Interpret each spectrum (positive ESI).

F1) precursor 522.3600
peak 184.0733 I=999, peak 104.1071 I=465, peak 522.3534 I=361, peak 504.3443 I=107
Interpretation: Ion formula C26H53NO7P+; adduct and structure open. Estimated probability 1.00. Observed at 25.5 min.
Fragment ions: 522.3534 = precursor | 504.3443 = C26H51NO6P+ loss of H2O | 184.0733 = C5H15NO4P+ | 104.1071 = C5H14NO+

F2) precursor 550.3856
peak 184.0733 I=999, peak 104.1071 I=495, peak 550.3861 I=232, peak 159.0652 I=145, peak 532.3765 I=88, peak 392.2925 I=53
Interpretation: Fragments are those of a lysophosphatidylcholine. Mass fits LPC 20:1, C28H56NO7P, as [M+H]+. Observed at 25.5 min.
Fragment ions: 550.3861 = precursor | 532.3765 = C28H55NO6P+ loss of H2O | 392.2925 = C20H43NO4P+ loss of C8H14O3 | 184.0733 = C5H15NO4P+ | 159.0652 = C7H11O4+ | 104.1071 = C5H14NO+

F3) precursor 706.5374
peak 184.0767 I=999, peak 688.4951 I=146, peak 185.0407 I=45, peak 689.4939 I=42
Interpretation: Lipid PC 30:0 (C38H76NO8P, [M+H]+); chains and positions are not fixed. Estimated probability 0.91. Observed at 25.6 min.
Fragment ions: 184.0767 = C12H10NO+

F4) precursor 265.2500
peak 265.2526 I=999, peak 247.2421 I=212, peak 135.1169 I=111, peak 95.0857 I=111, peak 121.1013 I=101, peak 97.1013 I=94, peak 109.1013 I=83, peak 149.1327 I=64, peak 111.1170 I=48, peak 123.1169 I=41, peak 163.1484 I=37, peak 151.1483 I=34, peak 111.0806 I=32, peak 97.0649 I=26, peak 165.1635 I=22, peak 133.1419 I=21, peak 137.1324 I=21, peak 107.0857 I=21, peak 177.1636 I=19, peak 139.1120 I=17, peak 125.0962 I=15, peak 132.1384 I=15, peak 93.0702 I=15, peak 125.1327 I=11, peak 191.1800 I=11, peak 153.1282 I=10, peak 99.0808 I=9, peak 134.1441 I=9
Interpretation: Ion formula C18H33O+; adduct and structure open. Estimated probability 1.00. Observed at 25.6 min.
Fragment ions: 265.2526 = precursor | 247.2421 = C18H31+ loss of H2O | 191.1800 = C14H23+ loss of C4H10O | 177.1636 = C13H21+ loss of C5H12O | 165.1635 = C12H21+ loss of C6H12O | 163.1484 = C12H19+ loss of C6H14O | 153.1282 = C10H17O+ loss of C8H16 | 151.1483 = C11H19+ loss of C7H14O | 149.1327 = C11H17+ loss of C7H16O | 139.1120 = C9H15O+ loss of C9H18 | 137.1324 = C10H17+ loss of C8H16O | 135.1169 = C10H15+ loss of C8H18O | 125.1327 = C9H17+ loss of C9H16O | 125.0962 = C8H13O+ loss of C10H20 | 123.1169 = C9H15+ loss of C9H18O | 121.1013 = C9H13+ loss of C9H20O | 111.1170 = C8H15+ loss of C10H18O | 111.0806 = C7H11O+ loss of C11H22 | 109.1013 = C8H13+ loss of C10H20O | 107.0857 = C8H11+ loss of C10H22O | 99.0808 = C6H11O+ loss of C12H22 | 97.1013 = C7H13+ loss of C11H20O | 97.0649 = C6H9O+ loss of C12H24 | 95.0857 = C7H11+ loss of C11H22O | 93.0702 = C7H9+ loss of C11H24O

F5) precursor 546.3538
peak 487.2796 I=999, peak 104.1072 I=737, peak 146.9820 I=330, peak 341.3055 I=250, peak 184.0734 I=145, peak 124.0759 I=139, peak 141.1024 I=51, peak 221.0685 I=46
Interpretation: Lipid LPC 18:0 (C26H54NO7P, [M+Na]+), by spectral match. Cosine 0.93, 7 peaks. Observed at 25.7 min.
Fragment ions: 487.2796 = C23H45NaO7P+ loss of C3H9N | 341.3055 = C21H41O3+ | 146.9820 = C2H5NaO4P+ | 104.1072 = C5H14NO+

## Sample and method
Species: Mus musculus; MERS coronavirus
Instrument: LTQ Orbitrap Velos
Preparation in this study: MPLEx chloroform/methanol extraction of lung homogenate; lipid (organic) phase analysed by LC-MS/MS on an LTQ Orbitrap Velos, positive mode, HSS T3 column.
Method: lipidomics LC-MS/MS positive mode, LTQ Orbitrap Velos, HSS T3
Material: lung
Treatment: icMERS-CoV MA1 infection, 5x10^6 pfu
Time: day 7
Strain: C57BL/6J-hDPP4
Dose: 5x10^6 pfu
Dataset: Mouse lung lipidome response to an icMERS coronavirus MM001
